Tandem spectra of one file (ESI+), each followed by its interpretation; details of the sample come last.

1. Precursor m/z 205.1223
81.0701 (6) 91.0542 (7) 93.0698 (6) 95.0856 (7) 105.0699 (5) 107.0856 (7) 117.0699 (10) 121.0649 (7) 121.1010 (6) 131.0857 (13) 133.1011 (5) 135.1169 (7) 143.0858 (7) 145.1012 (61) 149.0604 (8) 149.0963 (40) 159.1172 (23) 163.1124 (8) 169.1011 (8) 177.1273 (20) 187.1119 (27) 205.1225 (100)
Assigned ions: 149.0963 C10H13O+, 145.1012 C11H13+. Ion formula C13H17O2+; adduct and structure open. (p = 1.00). Elutes at 548 s.

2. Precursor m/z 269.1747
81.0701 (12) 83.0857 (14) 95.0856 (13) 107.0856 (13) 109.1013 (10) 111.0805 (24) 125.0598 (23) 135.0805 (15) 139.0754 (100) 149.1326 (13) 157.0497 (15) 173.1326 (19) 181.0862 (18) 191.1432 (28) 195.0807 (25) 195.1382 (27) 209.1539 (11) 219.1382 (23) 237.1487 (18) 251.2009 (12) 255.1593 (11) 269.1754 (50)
Ion formula C15H25O4+; adduct and structure open. (p = 1.00). Elutes at 549 s.

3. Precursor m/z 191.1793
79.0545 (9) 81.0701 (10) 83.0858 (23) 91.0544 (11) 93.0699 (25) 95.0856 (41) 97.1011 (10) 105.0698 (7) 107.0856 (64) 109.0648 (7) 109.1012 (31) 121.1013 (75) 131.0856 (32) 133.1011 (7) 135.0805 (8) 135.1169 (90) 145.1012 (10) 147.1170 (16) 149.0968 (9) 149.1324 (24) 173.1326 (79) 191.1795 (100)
Ion formula C14H23+; adduct and structure open. (p = 1.00). Elutes at 549 s.

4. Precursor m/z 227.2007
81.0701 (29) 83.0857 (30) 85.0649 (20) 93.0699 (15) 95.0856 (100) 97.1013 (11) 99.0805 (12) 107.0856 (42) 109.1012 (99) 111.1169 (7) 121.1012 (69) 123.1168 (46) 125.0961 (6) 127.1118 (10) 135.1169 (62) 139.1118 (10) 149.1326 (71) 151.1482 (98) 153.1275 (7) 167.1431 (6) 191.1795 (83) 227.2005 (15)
Ion formula C14H27O2+; adduct and structure open. (p = 1.00). Elutes at 550 s.

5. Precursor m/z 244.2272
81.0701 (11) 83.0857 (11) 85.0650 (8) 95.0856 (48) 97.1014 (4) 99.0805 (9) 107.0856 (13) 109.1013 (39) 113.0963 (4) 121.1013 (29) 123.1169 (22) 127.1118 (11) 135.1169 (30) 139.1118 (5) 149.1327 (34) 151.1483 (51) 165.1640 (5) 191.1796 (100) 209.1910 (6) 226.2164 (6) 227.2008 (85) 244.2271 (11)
Ion formula C14H30NO2+; adduct and structure open. (p = 1.00). Elutes at 550 s.

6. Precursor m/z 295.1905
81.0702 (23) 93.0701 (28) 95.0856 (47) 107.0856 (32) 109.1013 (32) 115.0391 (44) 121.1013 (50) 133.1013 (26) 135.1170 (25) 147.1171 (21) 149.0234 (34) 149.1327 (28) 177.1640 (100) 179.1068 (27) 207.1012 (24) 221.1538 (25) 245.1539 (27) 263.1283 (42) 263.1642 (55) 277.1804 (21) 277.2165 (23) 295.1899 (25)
Ion formula C17H27O4+; adduct and structure open. (p = 1.00). Elutes at 550 s.

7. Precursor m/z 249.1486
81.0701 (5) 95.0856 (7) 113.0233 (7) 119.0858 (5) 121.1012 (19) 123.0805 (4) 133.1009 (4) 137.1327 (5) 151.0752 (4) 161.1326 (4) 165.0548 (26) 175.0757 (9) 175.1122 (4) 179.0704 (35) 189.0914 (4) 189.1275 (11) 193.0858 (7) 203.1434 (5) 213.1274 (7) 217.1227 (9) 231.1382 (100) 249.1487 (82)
Ion C15H21O3+, likely [M+H]+ of C15H20O3; structure open. (p = 0.77). Elutes at 552 s.

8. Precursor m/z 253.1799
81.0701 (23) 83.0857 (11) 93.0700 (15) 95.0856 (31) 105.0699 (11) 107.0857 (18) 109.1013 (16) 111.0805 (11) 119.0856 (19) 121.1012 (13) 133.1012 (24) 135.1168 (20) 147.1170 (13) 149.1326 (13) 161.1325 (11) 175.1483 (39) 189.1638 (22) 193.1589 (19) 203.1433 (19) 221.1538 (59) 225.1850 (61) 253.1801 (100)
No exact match. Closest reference: Methyl jasmonate, CCC=CCC1C(=O)CCC1CC(=O)OC ([M+H]+ 225.1485), shifted by +28.0313 (+C2H4). 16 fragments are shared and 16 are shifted. So [M+H]+ of C15H24O3. The formula is firmer than the structure. Elutes at 552 s.

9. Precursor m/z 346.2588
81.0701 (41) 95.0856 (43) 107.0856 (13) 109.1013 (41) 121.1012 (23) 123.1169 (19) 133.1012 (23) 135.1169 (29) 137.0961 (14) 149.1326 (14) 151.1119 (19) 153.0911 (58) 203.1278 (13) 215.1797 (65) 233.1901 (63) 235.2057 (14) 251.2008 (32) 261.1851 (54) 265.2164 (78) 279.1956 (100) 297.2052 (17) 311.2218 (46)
Peaks explained: 279.1956 C17H27O3+, 265.2164 C17H29O2+, 261.1851 C17H25O2+, 233.1901 C16H25O+, 215.1797 C16H23+, 153.0911 C9H13O2+. Ion formula C18H36NO5+; adduct and structure open. (p = 1.00). Elutes at 553 s.

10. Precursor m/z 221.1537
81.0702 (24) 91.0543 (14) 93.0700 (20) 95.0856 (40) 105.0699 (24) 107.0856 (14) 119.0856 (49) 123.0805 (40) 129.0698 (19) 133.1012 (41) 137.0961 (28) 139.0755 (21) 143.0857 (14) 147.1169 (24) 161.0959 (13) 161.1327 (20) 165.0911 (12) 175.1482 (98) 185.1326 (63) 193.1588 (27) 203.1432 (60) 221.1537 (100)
Ion formula C14H21O2+; adduct and structure open. (p = 1.00) May be an in-source fragment of scan 6. Elutes at 553 s.

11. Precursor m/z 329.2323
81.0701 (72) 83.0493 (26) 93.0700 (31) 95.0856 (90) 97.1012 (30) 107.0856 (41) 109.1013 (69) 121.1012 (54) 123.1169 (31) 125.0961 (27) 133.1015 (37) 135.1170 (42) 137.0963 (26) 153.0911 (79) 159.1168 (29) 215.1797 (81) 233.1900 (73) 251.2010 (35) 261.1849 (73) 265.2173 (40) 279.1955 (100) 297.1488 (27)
Ion C18H33O5+, likely [M+H]+ of C18H32O5; structure open. (p = 0.88). Elutes at 554 s.

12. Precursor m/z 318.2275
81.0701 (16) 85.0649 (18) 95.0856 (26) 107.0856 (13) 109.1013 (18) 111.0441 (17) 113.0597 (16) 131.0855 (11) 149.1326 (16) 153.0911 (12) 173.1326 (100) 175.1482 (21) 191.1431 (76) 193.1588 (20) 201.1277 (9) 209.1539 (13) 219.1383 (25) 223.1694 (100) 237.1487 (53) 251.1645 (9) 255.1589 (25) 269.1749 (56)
Ion formula C16H32NO5+; adduct and structure open. (p = 1.00). Elutes at 554 s.

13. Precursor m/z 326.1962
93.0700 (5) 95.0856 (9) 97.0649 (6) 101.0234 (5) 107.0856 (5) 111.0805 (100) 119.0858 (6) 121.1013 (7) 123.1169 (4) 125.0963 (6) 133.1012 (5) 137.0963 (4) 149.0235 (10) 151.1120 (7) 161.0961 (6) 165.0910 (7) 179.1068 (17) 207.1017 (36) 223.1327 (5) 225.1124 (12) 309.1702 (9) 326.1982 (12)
Assigned ions: 207.1017 C12H15O3+, 111.0805 C7H11O+. Ion C17H28NO5+, likely [M+NH4]+ of C17H24O5; structure open. (p = 0.80). Elutes at 555 s.

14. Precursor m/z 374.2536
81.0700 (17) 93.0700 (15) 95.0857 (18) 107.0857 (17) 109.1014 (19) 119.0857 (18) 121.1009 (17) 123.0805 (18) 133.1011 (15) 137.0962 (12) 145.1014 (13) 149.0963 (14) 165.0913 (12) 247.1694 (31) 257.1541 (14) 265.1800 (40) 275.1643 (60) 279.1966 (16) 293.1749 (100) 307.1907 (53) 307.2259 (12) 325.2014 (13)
Fragments: 307.1907 C18H27O4+, 293.1749 C17H25O4+, 275.1643 C17H23O3+, 265.1800 C16H25O3+. Ion C19H36NO6+, likely [M+NH4]+ of C19H32O6; structure open. (p = 0.96). Elutes at 555 s.

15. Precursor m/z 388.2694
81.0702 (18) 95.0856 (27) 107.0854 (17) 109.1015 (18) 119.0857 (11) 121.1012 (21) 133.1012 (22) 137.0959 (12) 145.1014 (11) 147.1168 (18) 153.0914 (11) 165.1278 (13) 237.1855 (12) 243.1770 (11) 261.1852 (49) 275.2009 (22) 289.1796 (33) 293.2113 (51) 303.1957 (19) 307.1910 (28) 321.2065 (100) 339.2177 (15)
Fragments: 321.2065 C19H29O4+, 293.2113 C18H29O3+. Ion C20H38NO6+, likely [M+NH4]+ of C20H34O6; structure open. (p = 0.97). Elutes at 556 s.

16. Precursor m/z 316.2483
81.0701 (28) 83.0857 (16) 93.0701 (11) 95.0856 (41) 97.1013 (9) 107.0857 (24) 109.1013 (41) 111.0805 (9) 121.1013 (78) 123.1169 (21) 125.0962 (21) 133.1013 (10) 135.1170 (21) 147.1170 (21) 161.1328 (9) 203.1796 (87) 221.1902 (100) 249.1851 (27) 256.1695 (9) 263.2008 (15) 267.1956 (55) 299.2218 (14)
Ion formula C17H34NO4+; adduct and structure open. (p = 1.00). Elutes at 557 s.

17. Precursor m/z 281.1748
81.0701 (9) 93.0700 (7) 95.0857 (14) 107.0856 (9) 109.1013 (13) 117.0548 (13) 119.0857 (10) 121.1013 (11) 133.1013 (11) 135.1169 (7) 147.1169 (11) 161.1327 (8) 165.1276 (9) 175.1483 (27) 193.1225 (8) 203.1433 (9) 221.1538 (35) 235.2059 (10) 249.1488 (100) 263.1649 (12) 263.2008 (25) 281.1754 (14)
Ion formula C16H25O4+; adduct and structure open. May be an in-source fragment. (p = 1.00). Elutes at 557 s.

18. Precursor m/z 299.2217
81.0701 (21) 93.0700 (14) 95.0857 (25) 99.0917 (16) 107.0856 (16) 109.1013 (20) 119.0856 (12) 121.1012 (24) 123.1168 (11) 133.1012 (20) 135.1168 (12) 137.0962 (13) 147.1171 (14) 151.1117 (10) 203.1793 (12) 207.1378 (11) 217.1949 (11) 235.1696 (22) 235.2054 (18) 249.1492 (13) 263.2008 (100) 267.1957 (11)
Ion formula C17H31O4+; adduct and structure open. (p = 1.00). Elutes at 557 s.

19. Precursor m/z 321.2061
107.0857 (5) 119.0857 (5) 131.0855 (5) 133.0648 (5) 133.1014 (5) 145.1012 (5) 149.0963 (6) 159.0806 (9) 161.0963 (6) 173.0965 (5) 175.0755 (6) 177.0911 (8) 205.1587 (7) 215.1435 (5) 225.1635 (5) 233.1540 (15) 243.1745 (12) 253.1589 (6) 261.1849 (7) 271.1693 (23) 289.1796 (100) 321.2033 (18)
Ion formula C19H29O4+; adduct and structure open. May be an in-source fragment. (p = 1.00) Co-elutes with scan 15, which gives this ion as a fragment: possibly formed in the source. Elutes at 559 s.

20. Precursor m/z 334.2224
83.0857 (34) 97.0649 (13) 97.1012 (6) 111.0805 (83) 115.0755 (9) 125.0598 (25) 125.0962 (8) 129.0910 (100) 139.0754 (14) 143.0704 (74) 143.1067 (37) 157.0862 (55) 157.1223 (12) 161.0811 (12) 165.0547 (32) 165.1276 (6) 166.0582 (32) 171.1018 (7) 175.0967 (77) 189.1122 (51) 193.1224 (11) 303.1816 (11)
Main product ions: 175.0967 C8H15O4+, 129.0910 C7H13O2+, 111.0805 C7H11O+. Ion C16H32NO6+, likely [M+NH4]+ of C16H28O6; structure open. (p = 0.97). Elutes at 560 s.

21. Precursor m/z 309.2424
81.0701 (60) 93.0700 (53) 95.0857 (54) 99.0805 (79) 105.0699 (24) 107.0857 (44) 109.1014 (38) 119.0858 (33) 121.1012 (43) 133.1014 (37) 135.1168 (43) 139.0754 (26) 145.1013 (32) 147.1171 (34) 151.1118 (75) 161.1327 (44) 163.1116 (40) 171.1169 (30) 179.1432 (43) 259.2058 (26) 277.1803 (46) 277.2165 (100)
Ion formula C19H33O3+; adduct and structure open. Likely class: Fatty Acyls. (p = 1.00). Elutes at 560 s.

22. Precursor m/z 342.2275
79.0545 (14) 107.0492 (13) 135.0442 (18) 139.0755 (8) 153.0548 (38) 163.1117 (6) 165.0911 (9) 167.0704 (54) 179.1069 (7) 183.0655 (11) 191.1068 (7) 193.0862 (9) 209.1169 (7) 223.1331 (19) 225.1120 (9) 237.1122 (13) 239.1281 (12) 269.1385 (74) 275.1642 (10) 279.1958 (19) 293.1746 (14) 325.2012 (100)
Ion C18H32NO5+, likely [M+NH4]+ of C18H28O5; structure open. (p = 0.96). Elutes at 560 s.

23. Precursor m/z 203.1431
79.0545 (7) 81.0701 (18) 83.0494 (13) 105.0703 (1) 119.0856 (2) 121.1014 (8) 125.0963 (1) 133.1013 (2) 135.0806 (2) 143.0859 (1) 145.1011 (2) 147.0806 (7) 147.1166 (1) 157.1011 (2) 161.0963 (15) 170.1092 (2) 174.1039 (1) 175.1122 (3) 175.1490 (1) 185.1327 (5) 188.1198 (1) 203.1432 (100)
Fragments: 161.0963 C11H13O+, 121.1014 C9H13+, 83.0494 C5H7O+, 81.0701 C6H9+. Ion formula C14H19O+; adduct and structure open. (p = 1.00). Elutes at 561 s.

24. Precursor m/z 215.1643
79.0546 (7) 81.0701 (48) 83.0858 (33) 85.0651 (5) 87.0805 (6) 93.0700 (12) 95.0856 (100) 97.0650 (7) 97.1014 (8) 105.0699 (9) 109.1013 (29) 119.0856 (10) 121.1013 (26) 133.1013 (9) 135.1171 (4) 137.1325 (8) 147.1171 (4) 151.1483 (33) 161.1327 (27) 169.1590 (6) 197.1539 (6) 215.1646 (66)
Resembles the [M+H]+ spectrum of 3-Hydroxydecanoic acid (CCCCCCCC(O)CC(=O)O, m/z 189.1485); the precursor differs by +C2H2. 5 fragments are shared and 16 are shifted. Ion C12H23O3+, neutral C12H22O3. The formula is firmer than the structure. Elutes at 561 s.

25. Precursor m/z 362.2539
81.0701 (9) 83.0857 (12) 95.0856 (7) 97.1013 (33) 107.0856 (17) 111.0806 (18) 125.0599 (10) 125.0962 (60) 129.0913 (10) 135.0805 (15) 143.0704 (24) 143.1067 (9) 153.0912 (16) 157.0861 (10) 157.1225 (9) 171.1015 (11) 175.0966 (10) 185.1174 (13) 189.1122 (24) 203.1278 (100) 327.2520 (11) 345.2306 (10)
Ion C18H36NO6+, likely [M+NH4]+ of C18H32O6; structure open. Likely class: Fatty Acyls. (p = 0.98). Elutes at 562 s.

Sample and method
Source given for the study: environmental samples
Run details: material: algae extract 15% in marine DOM; extract: PPL solid-phase extraction; method: laboratory 1
Dataset: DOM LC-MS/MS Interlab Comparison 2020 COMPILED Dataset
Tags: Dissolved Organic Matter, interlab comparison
